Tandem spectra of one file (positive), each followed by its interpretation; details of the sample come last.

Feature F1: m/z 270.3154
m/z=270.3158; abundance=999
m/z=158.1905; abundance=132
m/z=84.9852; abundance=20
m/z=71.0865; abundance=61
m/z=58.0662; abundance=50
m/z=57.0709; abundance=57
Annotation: Ion formula C18H40N+; adduct and structure open. tR 0.9 min. Energy setting: 40.
Candidates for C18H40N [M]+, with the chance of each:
  Dimethyldioctylammonium, CCCCCCCC[N+](C)(C)CCCCCCCC, p=22%
  none of these, p=78%
Fragment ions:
  57.0709 C4H9+
  58.0662 C3H8N+
  71.0865 C5H11+
  158.1905 C10H24N+
  270.3158 C18H40N+ precursor

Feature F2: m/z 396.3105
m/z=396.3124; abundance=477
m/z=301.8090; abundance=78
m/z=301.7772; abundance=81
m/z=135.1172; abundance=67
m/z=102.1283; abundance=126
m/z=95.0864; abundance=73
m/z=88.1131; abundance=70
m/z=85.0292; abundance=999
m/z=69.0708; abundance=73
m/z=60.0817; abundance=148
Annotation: Ion formula C23H42NO4+; adduct and structure open. Class: Fatty Acyls. tR 1.0 min. Energy setting: 40.
Fragment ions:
  60.0817 C3H10N+
  69.0708 C5H9+
  85.0292 C4H5O2+
  88.1131 C5H14N+
  95.0864 C7H11+
  102.1283 C6H16N+
  135.1172 C10H15+
  396.3124 C23H42NO4+ precursor

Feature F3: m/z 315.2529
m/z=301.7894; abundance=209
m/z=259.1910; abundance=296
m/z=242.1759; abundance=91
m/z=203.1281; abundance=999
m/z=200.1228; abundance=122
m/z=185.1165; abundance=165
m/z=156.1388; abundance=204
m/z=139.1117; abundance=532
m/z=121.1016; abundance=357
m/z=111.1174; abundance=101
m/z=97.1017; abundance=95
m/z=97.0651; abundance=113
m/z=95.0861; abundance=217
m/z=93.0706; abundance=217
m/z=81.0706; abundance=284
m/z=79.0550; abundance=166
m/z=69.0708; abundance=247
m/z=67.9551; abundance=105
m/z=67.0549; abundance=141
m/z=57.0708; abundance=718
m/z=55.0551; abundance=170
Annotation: Ion C18H35O4+, likely [M+H]+ of C18H34O4; structure open. tR 1.0 min. Energy setting: 40.
Candidates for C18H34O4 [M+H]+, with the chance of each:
  10-(2-ethylhexoxy)-10-oxodecanoic acid, CCCCC(CC)COC(=O)CCCCCCCCC(=O)O, p=13%
  Dibutyl sebacate, CCCCOC(=O)CCCCCCCCC(=O)OCCCC, p=10%
  10-octoxy-10-oxodecanoic acid, CCCCCCCCOC(=O)CCCCCCCCC(=O)O, p=5%
  none of these, p=72%
Fragment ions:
  55.0551 C4H7+
  57.0708 C4H9+
  67.0549 C5H7+
  69.0708 C5H9+
  79.0550 C6H7+
  81.0706 C6H9+
  93.0706 C7H9+
  95.0861 C7H11+
  97.0651 C6H9O+
  97.1017 C7H13+
  111.1174 C8H15+
  121.1016 C9H13+
  139.1117 C9H15O+
  203.1281 C10H19O4+
  259.1910 C14H27O4+ (loss of C4H8)

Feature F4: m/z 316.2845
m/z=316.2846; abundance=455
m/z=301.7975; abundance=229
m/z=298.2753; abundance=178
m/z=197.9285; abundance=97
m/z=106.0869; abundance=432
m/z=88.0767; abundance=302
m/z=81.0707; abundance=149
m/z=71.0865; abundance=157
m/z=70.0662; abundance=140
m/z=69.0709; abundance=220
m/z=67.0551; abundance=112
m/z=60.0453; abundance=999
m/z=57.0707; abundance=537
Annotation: Ion formula C18H38NO3+; adduct and structure open. tR 1.0 min. Energy setting: 40.
Fragment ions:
  57.0707 C4H9+
  60.0453 C2H6NO+
  67.0551 C5H7+
  69.0709 C5H9+
  70.0662 C4H8N+
  71.0865 C5H11+
  81.0707 C6H9+
  88.0767 C4H10NO+
  106.0869 C4H12NO2+
  298.2753 C18H36NO2+ (loss of H2O)
  316.2846 C18H38NO3+ precursor

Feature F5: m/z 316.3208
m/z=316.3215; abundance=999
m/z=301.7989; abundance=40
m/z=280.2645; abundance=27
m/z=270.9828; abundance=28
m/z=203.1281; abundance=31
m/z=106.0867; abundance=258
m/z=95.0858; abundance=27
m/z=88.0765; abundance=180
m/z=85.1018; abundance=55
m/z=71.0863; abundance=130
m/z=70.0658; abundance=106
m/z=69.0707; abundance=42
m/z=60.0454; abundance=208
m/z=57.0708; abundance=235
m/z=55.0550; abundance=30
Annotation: Ion formula C19H42NO2+; adduct and structure open. tR 1.0 min. Energy setting: 40.
Fragment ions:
  55.0550 C4H7+
  57.0708 C4H9+
  69.0707 C5H9+
  71.0863 C5H11+
  85.1018 C6H13+
  95.0858 C7H11+
  316.3215 C19H42NO2+ precursor

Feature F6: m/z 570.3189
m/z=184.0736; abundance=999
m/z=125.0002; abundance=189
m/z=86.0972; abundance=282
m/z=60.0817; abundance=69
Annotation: Ion formula C29H49NO8P+; adduct and structure open. tR 1.0 min. Energy setting: 40.
Fragment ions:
  60.0817 C3H10N+
  86.0972 C5H12N+
  125.0002 C2H6O4P+
  184.0736 C5H15NO4P+

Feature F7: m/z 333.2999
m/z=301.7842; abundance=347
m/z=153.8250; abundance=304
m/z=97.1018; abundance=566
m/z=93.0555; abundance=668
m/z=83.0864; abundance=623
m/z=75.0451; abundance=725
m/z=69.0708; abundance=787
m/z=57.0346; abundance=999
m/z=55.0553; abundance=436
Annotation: Ion C19H41O4+, likely [M+H]+ of C19H40O4; structure open. tR 1.1 min. Energy setting: 40.
Candidates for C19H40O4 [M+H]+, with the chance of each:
  3-(16-hydroxyhexadecoxy)propane-1,2-diol, OCCCCCCCCCCCCCCCCOCC(O)CO, p=38%
  1-O-(2R-hydroxy-hexadecyl)-glycerol, CCCCCCCCCCCCCCC(O)COCC(O)CO, p=6%
  1-O-(1-hydroxyhexadecyl)-glycerol, CCCCCCCCCCCCCCCC(O)OCC(O)CO, p=4%
  none of these, p=52%
Fragment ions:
  55.0553 C4H7+
  57.0346 C3H5O+
  69.0708 C5H9+
  75.0451 C3H7O2+
  83.0864 C6H11+
  93.0555 C3H9O3+
  97.1018 C7H13+

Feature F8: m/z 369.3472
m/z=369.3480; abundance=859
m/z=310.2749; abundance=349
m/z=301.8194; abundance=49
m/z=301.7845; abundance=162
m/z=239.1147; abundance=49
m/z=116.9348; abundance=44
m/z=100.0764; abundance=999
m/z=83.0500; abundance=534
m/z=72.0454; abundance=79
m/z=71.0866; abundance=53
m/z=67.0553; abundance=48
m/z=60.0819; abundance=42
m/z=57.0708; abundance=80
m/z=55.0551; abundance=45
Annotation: Ion formula C22H45N2O2+; adduct and structure open. tR 1.1 min. Energy setting: 40.
Fragment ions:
  55.0551 C4H7+
  57.0708 C4H9+
  60.0819 C3H10N+
  67.0553 C5H7+
  71.0866 C5H11+
  72.0454 C3H6NO+
  83.0500 C5H7O+
  100.0764 C5H10NO+
  310.2749 C19H36NO2+ (loss of C3H9N)
  369.3480 C22H45N2O2+ precursor

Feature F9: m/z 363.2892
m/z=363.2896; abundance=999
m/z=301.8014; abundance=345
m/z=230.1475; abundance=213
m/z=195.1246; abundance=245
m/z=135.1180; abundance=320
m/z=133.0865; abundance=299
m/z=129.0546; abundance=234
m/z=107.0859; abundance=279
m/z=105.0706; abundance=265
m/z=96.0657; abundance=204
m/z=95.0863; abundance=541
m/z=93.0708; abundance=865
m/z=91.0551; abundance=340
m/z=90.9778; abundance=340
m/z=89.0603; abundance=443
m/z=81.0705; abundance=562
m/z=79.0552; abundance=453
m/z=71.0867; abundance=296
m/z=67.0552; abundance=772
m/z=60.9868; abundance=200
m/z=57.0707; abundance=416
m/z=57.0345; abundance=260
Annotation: Ion formula C23H39O3+; adduct and structure open. tR 1.1 min. Energy setting: 40.
Fragment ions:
  57.0345 C3H5O+
  57.0707 C4H9+
  67.0552 C5H7+
  71.0867 C5H11+
  79.0552 C6H7+
  81.0705 C6H9+
  91.0551 C7H7+
  93.0708 C7H9+
  95.0863 C7H11+
  105.0706 C8H9+
  107.0859 C8H11+
  129.0546 C6H9O3+
  135.1180 C10H15+
  363.2896 C23H39O3+ precursor

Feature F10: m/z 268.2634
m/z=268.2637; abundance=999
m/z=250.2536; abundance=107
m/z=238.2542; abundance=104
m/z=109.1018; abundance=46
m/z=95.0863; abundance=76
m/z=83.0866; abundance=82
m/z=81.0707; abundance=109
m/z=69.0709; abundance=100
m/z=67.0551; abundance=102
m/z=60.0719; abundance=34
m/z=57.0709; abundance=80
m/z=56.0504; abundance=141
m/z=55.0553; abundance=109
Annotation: Ion formula C17H34NO+; adduct and structure open. tR 1.1 min. Energy setting: 40.
Fragment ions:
  55.0553 C4H7+
  56.0504 C3H6N+
  57.0709 C4H9+
  67.0551 C5H7+
  69.0709 C5H9+
  81.0707 C6H9+
  83.0866 C6H11+
  95.0863 C7H11+
  109.1018 C8H13+
  238.2542 C16H32N+ (loss of CH2O)
  250.2536 C17H32N+ (loss of H2O)
  268.2637 C17H34NO+ precursor

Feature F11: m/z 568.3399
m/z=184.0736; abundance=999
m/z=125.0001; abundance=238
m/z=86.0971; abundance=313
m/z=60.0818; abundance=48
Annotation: Lipid: LPC 22:6 (C30H50NO7P, [M+H]+). The chain is known only by its carbons and double bonds. tR 1.1 min. Energy setting: 40.
Fragment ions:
  60.0818 C3H10N+
  86.0971 C5H12N+
  125.0001 C2H6O4P+
  184.0736 C5H15NO4P+

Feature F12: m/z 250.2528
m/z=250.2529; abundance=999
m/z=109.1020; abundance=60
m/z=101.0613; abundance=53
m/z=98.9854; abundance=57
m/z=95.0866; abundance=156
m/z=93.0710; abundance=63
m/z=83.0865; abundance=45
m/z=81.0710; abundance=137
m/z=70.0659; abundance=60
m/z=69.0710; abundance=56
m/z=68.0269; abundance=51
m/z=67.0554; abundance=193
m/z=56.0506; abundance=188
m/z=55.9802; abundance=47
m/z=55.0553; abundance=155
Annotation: Ion formula C17H32N+; adduct and structure open. tR 1.1 min. Energy setting: 40.
Fragment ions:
  55.0553 C4H7+
  56.0506 C3H6N+
  67.0554 C5H7+
  69.0710 C5H9+
  70.0659 C4H8N+
  81.0710 C6H9+
  83.0865 C6H11+
  93.0710 C7H9+
  95.0866 C7H11+
  109.1020 C8H13+
  250.2529 C17H32N+ precursor

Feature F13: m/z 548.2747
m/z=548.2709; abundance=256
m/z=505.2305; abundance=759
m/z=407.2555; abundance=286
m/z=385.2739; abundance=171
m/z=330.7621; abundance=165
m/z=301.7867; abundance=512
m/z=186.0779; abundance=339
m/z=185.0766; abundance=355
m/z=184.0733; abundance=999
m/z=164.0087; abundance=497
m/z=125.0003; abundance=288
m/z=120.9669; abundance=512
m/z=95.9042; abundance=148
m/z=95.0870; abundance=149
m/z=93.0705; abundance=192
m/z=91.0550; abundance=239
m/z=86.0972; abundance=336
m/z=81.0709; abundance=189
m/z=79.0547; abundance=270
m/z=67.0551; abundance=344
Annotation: Ion formula C27H44NNaO7P+; adduct and structure open. Another ion of the same compound would help confirm this. tR 1.1 min. Energy setting: 40.
Fragment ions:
  67.0551 C5H7+
  79.0547 C6H7+
  81.0709 C6H9+
  86.0972 C5H12N+
  91.0550 C7H7+
  93.0705 C7H9+
  95.0870 C7H11+
  164.0087 C2H8NNaO4P+
  184.0733 C9H12O4+•
  186.0779 C8H12NO4+

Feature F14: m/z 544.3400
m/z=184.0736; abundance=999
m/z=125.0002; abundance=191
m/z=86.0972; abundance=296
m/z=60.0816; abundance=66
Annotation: Lipid: LPC 20:4 (C28H50NO7P, [M+H]+). The chain is known only by its carbons and double bonds. tR 1.1 min. Energy setting: 40.
Fragment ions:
  60.0816 C3H10N+
  86.0972 C5H12N+
  125.0002 C2H6O4P+
  184.0736 C5H15NO4P+

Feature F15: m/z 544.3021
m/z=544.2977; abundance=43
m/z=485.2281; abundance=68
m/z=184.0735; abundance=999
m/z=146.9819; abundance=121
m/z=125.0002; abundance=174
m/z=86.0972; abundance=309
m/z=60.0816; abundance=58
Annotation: Ion formula C25H48NNaO8P+; adduct and structure open. Another ion of the same compound would help confirm this. tR 1.1 min. Energy setting: 40.
Fragment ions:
  60.0816 C3H10N+
  86.0972 C5H12N+
  146.9819 C2H5NaO4P+

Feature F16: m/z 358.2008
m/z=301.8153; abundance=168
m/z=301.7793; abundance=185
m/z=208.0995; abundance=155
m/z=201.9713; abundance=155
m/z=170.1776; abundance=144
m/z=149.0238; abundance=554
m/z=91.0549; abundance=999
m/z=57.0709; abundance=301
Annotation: Ion formula C21H28NO4+; adduct and structure open. tR 1.2 min. Energy setting: 40.
Fragment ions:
  57.0709 C4H9+
  91.0549 C7H7+
  149.0238 C8H5O3+

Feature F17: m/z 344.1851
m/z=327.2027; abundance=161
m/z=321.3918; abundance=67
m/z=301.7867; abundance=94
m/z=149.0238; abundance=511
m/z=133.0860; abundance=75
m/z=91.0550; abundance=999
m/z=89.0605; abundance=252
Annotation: Ion formula C20H26NO4+; adduct and structure open. Class: Benzene and substituted derivatives. tR 1.2 min. Energy setting: 40.
Fragment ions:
  91.0550 C7H7+
  149.0238 C8H5O3+

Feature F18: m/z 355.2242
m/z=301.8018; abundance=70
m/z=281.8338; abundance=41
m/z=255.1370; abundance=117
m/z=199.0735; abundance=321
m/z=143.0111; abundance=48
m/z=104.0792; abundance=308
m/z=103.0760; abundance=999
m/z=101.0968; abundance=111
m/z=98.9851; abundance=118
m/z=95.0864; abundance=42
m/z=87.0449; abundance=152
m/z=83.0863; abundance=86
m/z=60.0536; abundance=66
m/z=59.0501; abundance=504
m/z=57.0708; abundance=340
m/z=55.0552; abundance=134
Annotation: Ion C16H36O6P+, likely [M+H]+ of C16H35O6P; structure open. tR 1.2 min. Energy setting: 40.
Candidates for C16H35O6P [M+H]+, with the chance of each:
  CCCCOCCOP(=O)(OCCCC)OCCOCCCC (in silico), p=17%
  bis(2-hexoxyethyl) hydrogen phosphate, CCCCCCOCCOP(=O)(O)OCCOCCCCCC, p=4%
  none of these, p=79%
Fragment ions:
  55.0552 C4H7+
  57.0708 C4H9+
  59.0501 C3H7O+
  83.0863 C6H11+
  87.0449 C4H7O2+
  95.0864 C7H11+
  98.9851 H4O4P+
  101.0968 C6H13O+
  103.0760 C5H11O2+
  143.0111 C2H8O5P+
  199.0735 C6H16O5P+
  255.1370 C10H24O5P+

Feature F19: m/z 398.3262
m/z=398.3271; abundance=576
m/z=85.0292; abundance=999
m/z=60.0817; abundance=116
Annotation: Level 3: CAR 16:1 | C23H43NO4 | [M+H]+. Double-bond position and branching are not determined. tR 1.2 min. Energy setting: 40.
Fragment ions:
  60.0817 C3H10N+
  85.0292 C4H5O2+
  398.3271 C23H44NO4+ precursor

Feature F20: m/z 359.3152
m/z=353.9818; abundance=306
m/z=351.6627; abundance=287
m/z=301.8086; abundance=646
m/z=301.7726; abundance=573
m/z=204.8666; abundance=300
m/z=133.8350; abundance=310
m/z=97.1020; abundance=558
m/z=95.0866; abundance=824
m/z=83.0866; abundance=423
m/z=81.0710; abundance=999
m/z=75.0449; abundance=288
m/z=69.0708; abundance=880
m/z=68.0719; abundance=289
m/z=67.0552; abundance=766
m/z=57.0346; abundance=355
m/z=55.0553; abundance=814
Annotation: Ion formula C21H43O4+; adduct and structure open. tR 1.3 min. Energy setting: 40.
Fragment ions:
  55.0553 C4H7+
  57.0346 C3H5O+
  67.0552 C5H7+
  69.0708 C5H9+
  75.0449 C3H7O2+
  81.0710 C6H9+
  83.0866 C6H11+
  95.0866 C7H11+
  97.1020 C7H13+

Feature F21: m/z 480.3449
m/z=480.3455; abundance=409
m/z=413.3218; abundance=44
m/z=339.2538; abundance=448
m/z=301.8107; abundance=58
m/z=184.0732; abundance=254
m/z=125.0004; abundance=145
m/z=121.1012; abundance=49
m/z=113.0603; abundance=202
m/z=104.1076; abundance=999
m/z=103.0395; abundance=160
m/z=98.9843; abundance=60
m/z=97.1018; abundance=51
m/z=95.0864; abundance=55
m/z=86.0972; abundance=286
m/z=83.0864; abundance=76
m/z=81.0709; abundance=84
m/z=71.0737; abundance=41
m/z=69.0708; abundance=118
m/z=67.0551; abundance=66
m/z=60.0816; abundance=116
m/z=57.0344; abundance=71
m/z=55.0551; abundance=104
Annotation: Ion C24H51NO6P+, likely [M+H]+ of C24H50NO6P; structure open. tR 1.3 min. Energy setting: 40.
Fragment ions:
  55.0551 C4H7+
  57.0344 C3H5O+
  60.0816 C3H10N+
  67.0551 C5H7+
  69.0708 C5H9+
  81.0709 C6H9+
  83.0864 C6H11+
  86.0972 C5H12N+
  95.0864 C7H11+
  97.1018 C7H13+
  98.9843 H4O4P+
  103.0395 C4H7O3+
  104.1076 C5H14NO+
  113.0603 C6H9O2+
  121.1012 C9H13+
  125.0004 C2H6O4P+
  480.3455 C24H51NO6P+ precursor

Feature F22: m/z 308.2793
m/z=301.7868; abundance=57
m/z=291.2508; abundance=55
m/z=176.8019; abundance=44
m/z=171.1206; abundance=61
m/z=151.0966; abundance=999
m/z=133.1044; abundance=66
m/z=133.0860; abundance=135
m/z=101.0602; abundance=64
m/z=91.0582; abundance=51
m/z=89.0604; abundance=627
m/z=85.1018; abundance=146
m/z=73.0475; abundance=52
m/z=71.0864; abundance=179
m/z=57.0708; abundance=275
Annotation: Ion C16H38NO4+, likely [M+NH4]+ of C16H34O4; structure open. tR 1.3 min. Energy setting: 40.
Candidates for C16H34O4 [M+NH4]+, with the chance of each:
  2-[2-(2-decoxyethoxy)ethoxy]ethanol, CCCCCCCCCCOCCOCCOCCO, p=49%
  2-[2-[2-(8-methylnonoxy)ethoxy]ethoxy]ethanol, CC(C)CCCCCCCOCCOCCOCCO, p=14%
  2-[2-[2-(3-methylnonoxy)ethoxy]ethoxy]ethanol, CCCCCCC(C)CCOCCOCCOCCO, p=6%
  2-[2-[2-(7-methylnonoxy)ethoxy]ethoxy]ethanol, CCC(C)CCCCCCOCCOCCOCCO, p=4%
  none of these, p=27%
Fragment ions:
  57.0708 C4H9+
  71.0864 C5H11+
  85.1018 C6H13+
  101.0602 C5H9O2+
  151.0966 C6H15O4+

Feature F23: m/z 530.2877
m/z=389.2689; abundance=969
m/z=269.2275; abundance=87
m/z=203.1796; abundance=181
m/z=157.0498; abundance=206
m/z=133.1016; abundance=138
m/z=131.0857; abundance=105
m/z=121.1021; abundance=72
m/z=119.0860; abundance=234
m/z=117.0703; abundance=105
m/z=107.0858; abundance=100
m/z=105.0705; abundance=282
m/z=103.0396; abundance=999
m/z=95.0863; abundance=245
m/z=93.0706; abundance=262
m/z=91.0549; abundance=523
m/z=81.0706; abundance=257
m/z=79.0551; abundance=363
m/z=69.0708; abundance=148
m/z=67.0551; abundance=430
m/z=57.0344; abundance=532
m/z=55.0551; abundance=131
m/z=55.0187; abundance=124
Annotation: Ion formula C26H45NO8P+; adduct and structure open. tR 1.3 min. Energy setting: 40.
Fragment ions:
  55.0187 C3H3O+
  55.0551 C4H7+
  57.0344 C3H5O+
  67.0551 C5H7+
  69.0708 C5H9+
  79.0551 C6H7+
  81.0706 C6H9+
  91.0549 C7H7+
  93.0706 C7H9+
  95.0863 C7H11+
  103.0396 C4H7O3+
  105.0705 C8H9+
  107.0858 C8H11+
  117.0703 C9H9+
  119.0860 C9H11+
  121.1021 C9H13+
  131.0857 C10H11+
  133.1016 C10H13+
  157.0498 C7H9O4+
  269.2275 C20H29+

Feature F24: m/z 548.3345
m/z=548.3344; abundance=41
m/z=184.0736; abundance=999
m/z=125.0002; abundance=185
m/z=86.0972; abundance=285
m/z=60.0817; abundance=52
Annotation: Ion formula C27H51NO8P+; adduct and structure open. tR 1.3 min. Energy setting: 40.
Fragment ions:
  60.0817 C3H10N+
  86.0972 C5H12N+
  125.0002 C2H6O4P+
  184.0736 C5H15NO4P+
  548.3344 C27H51NO8P+ precursor

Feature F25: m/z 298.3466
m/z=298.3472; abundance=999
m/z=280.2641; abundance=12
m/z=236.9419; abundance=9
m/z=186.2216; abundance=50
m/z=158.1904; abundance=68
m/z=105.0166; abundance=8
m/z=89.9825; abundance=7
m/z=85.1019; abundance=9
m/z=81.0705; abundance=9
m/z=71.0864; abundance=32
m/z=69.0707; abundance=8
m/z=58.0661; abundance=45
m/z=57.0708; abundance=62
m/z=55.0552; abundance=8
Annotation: Ion formula C20H44N+; adduct and structure open. Class: Organonitrogen compounds. tR 1.3 min. Energy setting: 40.
Fragment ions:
  55.0552 C4H7+
  57.0708 C4H9+
  58.0661 C3H8N+
  69.0707 C5H9+
  71.0864 C5H11+
  85.1019 C6H13+
  158.1904 C10H24N+
  298.3472 C20H44N+ precursor

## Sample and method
Species: Homo sapiens
MS platform: Thermo Q Exactive HF hybrid Orbitrap
Run details: treatment: mock infection (DMEM only); strain: A549; material: A549 cells; time: 4 days
Study: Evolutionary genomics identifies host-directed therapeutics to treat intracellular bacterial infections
